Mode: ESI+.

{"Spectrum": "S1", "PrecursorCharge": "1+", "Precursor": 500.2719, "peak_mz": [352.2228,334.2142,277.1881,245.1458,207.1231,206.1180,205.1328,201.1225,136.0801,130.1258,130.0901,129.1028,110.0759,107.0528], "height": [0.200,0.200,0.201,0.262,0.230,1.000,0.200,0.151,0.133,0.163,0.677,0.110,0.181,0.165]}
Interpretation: Composition C27H38N3O6+; not identified further. RT = 3.5 min.
Candidates for C27H37N3O6 [M+H]+, with the chance of each: O=C(CO)NCCCCN(CCCNC(=O)CCc1ccc(O)cc1)C(=O)CCc1ccc(O)cc1 (in silico) 0.13 | none of these 0.87
Annotated peaks: m/z 352.2228 C18H30N3O4+ | m/z 334.2142 C18H28N3O3+ | m/z 206.1180 C12H16NO2+ | m/z 205.1328 C12H17N2O+ | m/z 201.1225 C9H17N2O3+ | m/z 129.1028 C6H13N2O+

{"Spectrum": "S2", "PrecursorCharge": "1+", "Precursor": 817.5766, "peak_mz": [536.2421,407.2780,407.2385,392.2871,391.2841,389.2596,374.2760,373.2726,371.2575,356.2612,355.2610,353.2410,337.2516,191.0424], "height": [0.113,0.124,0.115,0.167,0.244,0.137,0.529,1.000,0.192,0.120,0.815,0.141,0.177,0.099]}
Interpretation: Composition C48H81O10+; not identified further. RT = 5.4 min.
Annotated peaks: m/z 407.2780 C24H39O5+ | m/z 407.2385 C30H31O+ | m/z 391.2841 C24H39O4+ | m/z 373.2726 C24H37O3+ | m/z 371.2575 C24H35O3+ | m/z 355.2610 C24H35O2+ | m/z 337.2516 C24H33O+

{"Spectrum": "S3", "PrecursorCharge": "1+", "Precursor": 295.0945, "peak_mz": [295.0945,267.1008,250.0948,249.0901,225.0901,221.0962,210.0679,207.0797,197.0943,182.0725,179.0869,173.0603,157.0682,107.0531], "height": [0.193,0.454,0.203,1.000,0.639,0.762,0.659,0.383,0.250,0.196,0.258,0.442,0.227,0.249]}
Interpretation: Composition C18H15O4+; not identified further. RT = 4.0 min.
Annotated peaks: m/z 295.0945 C18H15O4+ precursor | m/z 267.1008 C17H15O3+ (CO lost) | m/z 249.0901 C17H13O2+ (CH2O2 lost) | m/z 225.0901 C15H13O2+ (C3H2O2 lost) | m/z 221.0962 C16H13O+ (C2H2O3 lost) | m/z 210.0679 C14H10O2+• | m/z 207.0797 C15H11O+ (C3H4O3 lost) | m/z 182.0725 C13H10O+• | m/z 179.0869 C14H11+ | m/z 173.0603 C11H9O2+

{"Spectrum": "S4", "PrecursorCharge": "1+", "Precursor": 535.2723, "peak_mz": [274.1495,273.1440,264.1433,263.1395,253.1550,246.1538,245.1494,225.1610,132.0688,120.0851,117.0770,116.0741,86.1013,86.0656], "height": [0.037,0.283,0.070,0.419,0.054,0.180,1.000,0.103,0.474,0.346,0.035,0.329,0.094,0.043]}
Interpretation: Composition C26H39N4O8+; not identified further. RT = 3.7 min.
Annotated peaks: m/z 273.1440 C12H21N2O5+ | m/z 263.1395 C14H19N2O3+ | m/z 253.1550 C13H21N2O3+ | m/z 245.1494 C11H21N2O4+ | m/z 225.1610 C12H21N2O2+ | m/z 132.0688 C8H8N2+•

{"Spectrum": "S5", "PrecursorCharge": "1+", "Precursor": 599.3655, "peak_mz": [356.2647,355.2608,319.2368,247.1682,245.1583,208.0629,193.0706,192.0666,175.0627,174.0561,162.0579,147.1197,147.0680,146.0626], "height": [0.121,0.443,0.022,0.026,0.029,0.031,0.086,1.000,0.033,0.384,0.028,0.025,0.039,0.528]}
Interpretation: C34H51N2O7+; most likely C34H47NO7 as [M+NH4]+. No structure assigned. Likely class: Steroids and steroid derivatives. RT = 6.3 min.
Candidates for C34H47NO7 [M+NH4]+, with the chance of each: CC(CCC(=O)O)C1CCC2C3C(O)CC4CC(OC(=O)CC5C(=O)Nc6ccccc65)CCC4(C)C3CC(O)C12C (in silico) 0.15 | none of these 0.85
Annotated peaks: m/z 355.2608 C19H35N2O4+ | m/z 192.0666 C10H10NO3+ | m/z 174.0561 C10H8NO2+

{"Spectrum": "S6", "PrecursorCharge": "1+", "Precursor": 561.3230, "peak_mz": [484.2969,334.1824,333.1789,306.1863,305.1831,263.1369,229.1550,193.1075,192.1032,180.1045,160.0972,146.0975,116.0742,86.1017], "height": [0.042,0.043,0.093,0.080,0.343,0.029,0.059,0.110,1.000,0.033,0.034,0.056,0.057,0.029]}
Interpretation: C29H45N4O7+; most likely C29H44N4O7 as [M+H]+. No structure assigned. RT = 4.2 min.
Annotated peaks: m/z 305.1831 C12H25N4O5+ | m/z 229.1550 C11H21N2O3+ | m/z 192.1032 C11H14NO2+ | m/z 146.0975 C10H12N+

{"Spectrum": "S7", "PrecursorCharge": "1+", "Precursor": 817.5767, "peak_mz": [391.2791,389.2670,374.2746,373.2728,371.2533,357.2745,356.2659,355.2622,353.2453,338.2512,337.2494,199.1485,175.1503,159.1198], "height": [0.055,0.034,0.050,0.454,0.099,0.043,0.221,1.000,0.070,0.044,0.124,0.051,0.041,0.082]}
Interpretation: Composition C48H81O10+; not identified further. Likely class: Steroids and steroid derivatives. RT = 4.9 min.
Annotated peaks: m/z 373.2728 C24H37O3+ | m/z 355.2622 C24H35O2+ | m/z 199.1485 C15H19+

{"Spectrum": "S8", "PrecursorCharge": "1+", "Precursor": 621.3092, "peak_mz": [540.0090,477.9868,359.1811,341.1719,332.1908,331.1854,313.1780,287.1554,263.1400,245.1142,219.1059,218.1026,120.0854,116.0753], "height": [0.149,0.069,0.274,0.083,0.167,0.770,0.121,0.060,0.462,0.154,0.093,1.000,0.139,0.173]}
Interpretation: C30H45N4O10+; most likely C30H44N4O10 as [M+H]+. No structure assigned. RT = 3.9 min.
Annotated peaks: m/z 359.1811 C16H27N2O7+ | m/z 341.1719 C16H25N2O6+ | m/z 263.1400 C14H19N2O3+ | m/z 245.1142 C10H17N2O5+ | m/z 218.1026 C9H16NO5+

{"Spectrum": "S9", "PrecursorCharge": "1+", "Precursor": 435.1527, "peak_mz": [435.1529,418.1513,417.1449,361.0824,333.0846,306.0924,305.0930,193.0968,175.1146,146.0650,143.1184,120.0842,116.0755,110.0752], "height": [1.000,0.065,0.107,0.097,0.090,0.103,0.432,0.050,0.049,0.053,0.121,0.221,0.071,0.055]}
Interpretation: Ion C18H21F2N8OS+; neutral C18H20F2N8OS, RDBE 12; structure open. RT = 3.8 min.
Annotated peaks: m/z 435.1529 C18H21F2N8OS+ precursor | m/z 418.1513 C18H20F2N8S+• | m/z 417.1449 C18H19F2N8S+ (H2O lost) | m/z 361.0824 C14H11F2N8S+ (C4H10O lost) | m/z 333.0846 C15H13F2N5S+• | m/z 143.1184 C7H15N2O+ | m/z 120.0842 C5H14NS+

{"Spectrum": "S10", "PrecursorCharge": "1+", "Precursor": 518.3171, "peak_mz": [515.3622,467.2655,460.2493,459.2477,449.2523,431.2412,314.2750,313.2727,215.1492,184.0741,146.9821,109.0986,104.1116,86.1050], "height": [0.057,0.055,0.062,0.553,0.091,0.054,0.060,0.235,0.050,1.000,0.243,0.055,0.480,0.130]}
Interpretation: Composition C24H50NNaO7P+; not identified further. Likely class: Glycerophospholipids. RT = 6.6 min.
Annotated peaks: m/z 459.2477 C21H41NaO7P+ (C3H9N lost) | m/z 313.2727 C19H37O3+ | m/z 146.9821 C2H5NaO4P+

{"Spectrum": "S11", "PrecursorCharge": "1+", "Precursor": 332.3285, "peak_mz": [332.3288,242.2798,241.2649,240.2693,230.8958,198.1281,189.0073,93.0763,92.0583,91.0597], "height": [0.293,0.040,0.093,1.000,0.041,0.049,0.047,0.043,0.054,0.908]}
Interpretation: Benzyl-dimethyl-tetradecylammonium, CCCCCCCCCCCCCC[N+](C)(C)Cc1ccccc1 or a close isomer (C23H42N, [M]+). RT = 7.8 min.
Candidates for C23H42N [M]+, with the chance of each: Benzyl-dimethyl-tetradecylammonium, CCCCCCCCCCCCCC[N+](C)(C)Cc1ccccc1 0.94 | none of these 0.06
Annotated peaks: m/z 332.3288 C23H42N+ precursor | m/z 240.2693 C16H34N+ (C7H8 lost)

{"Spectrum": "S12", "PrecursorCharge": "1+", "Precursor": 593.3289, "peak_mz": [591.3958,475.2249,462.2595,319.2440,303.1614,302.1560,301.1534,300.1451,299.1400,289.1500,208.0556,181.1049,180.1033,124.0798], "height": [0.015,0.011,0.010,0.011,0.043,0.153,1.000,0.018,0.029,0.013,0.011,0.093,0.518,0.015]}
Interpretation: Composition C33H45N4O6+; not identified further. Likely class: Tetrapyrroles and derivatives. RT = 7.1 min.
Annotated peaks: m/z 180.1033 C10H14NO2+

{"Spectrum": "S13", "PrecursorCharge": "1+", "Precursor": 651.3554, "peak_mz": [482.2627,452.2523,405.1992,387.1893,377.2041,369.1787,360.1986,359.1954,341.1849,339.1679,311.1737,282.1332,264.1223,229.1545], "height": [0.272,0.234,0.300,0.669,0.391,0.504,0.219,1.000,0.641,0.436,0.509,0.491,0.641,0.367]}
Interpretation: C32H51N4O10+; most likely C32H50N4O10 as [M+H]+. No structure assigned. RT = 4.0 min.
Candidates for C32H50N4O10 [M+H]+, with the chance of each: CC(C)CC(NC(=O)C(Cc1ccccc1)NCC(=O)C(O)C(O)C(O)CO)C(=O)NC(CC(C)C)C(=O)N1CCCC1C(=O)O (in silico) 0.18 | none of these 0.82
Annotated peaks: m/z 405.1992 C16H29N4O8+ | m/z 377.2041 C15H29N4O7+ | m/z 282.1332 C14H20NO5+ | m/z 229.1545 C11H21N2O3+

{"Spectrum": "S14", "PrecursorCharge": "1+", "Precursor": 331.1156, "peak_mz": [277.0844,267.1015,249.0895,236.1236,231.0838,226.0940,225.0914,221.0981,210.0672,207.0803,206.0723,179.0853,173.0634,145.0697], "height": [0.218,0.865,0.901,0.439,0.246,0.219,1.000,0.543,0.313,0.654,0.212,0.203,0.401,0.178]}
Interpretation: C18H19O6+; most likely C18H18O6 as [M+H]+. No structure assigned. RT = 4.1 min.
Annotated peaks: m/z 277.0844 C18H13O3+ (3 H2O lost) | m/z 267.1015 C17H15O3+ (CH2O2 + H2O lost) | m/z 249.0895 C17H13O2+ (CH6O4 lost) | m/z 225.0914 C15H13O2+ | m/z 221.0981 C16H13O+ | m/z 210.0672 C14H10O2+• | m/z 207.0803 C15H11O+ | m/z 206.0723 C15H10O+• | m/z 179.0853 C14H11+

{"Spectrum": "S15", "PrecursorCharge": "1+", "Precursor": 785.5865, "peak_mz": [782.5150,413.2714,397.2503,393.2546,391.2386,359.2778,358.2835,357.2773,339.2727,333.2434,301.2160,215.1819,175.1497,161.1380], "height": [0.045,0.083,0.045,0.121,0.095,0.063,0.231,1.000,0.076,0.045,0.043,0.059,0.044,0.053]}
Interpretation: Composition C48H81O8+; not identified further. Likely class: Steroids and steroid derivatives. RT = 6.5 min.
Candidates for C24H40O4 [2M+H]+, with the chance of each: ChenoDeoxyCholic acid, CC(CCC(=O)O)C1CCC2C3C(O)CC4CC(O)CCC4(C)C3CCC12C 0.20 | CC(CCC(=O)O)C1CCC2C3CCC4CC(O)CCC4(C)C3C(O)CC12C 0.09 | Deoxycholic acid, CC(CCC(=O)O)C1CCC2C3CCC4CC(O)CCC4(C)C3CC(O)C12C 0.09 | Hyodeoxycholic acid, CC(CCC(=O)O)C1CCC2C3CC(O)C4CC(O)CCC4(C)C3CCC12C 0.08 | 3beta,4beta-Dihydroxy-5beta-cholan-24-oic acid, CC(CCC(=O)O)C1CCC2C3CCC4C(O)C(O)CCC4(C)C3CCC12C 0.04 | none of these 0.50
Annotated peaks: m/z 413.2714 C26H37O4+ | m/z 397.2503 C29H33O+ | m/z 359.2778 C20H39O5+ | m/z 357.2773 C24H37O2+ | m/z 333.2434 C21H33O3+ | m/z 301.2160 C20H29O2+ | m/z 175.1497 C13H19+

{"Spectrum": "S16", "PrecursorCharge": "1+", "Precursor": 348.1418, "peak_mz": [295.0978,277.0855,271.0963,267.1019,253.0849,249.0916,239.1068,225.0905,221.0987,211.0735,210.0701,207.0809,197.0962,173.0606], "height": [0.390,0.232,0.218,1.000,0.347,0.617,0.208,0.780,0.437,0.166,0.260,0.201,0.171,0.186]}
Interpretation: C18H22NO6+; most likely C18H18O6 as [M+NH4]+. No structure assigned. RT = 4.0 min.
Annotated peaks: m/z 295.0978 C18H15O4+ (2 H2O + NH3 lost) | m/z 277.0855 C18H13O3+ (H9NO3 lost) | m/z 271.0963 C16H15O4+ (C2H7NO2 lost) | m/z 267.1019 C17H15O3+ (CH7NO3 lost) | m/z 253.0849 C16H13O3+ (C2H9NO3 lost) | m/z 249.0916 C17H13O2+ (CH9NO4 lost) | m/z 239.1068 C16H15O2+ | m/z 225.0905 C15H13O2+ | m/z 207.0809 C15H11O+ | m/z 197.0962 C14H13O+ | m/z 173.0606 C11H9O2+

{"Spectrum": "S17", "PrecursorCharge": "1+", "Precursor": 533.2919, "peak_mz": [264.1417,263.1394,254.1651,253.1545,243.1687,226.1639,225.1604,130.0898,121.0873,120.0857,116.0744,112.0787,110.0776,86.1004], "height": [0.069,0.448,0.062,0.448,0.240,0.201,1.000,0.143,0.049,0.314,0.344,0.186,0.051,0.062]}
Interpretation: C27H41N4O7+; most likely C27H40N4O7 as [M+H]+. No structure assigned. RT = 3.6 min.
Annotated peaks: m/z 263.1394 C14H19N2O3+ | m/z 254.1651 C16H20N3+ | m/z 253.1545 C13H21N2O3+ | m/z 225.1604 C12H21N2O2+

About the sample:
Sample origin: Mus musculus
Acquired on: maXis 4G
Study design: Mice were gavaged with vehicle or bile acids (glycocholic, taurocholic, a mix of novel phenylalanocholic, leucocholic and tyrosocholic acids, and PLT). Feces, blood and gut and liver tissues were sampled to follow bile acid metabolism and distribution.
Material: feces
Treatment: glycocholic acid gavage
Time: time point 2
Extract: methanol-water (7:3)
Data set: Bile acids gavage experiment
Accession: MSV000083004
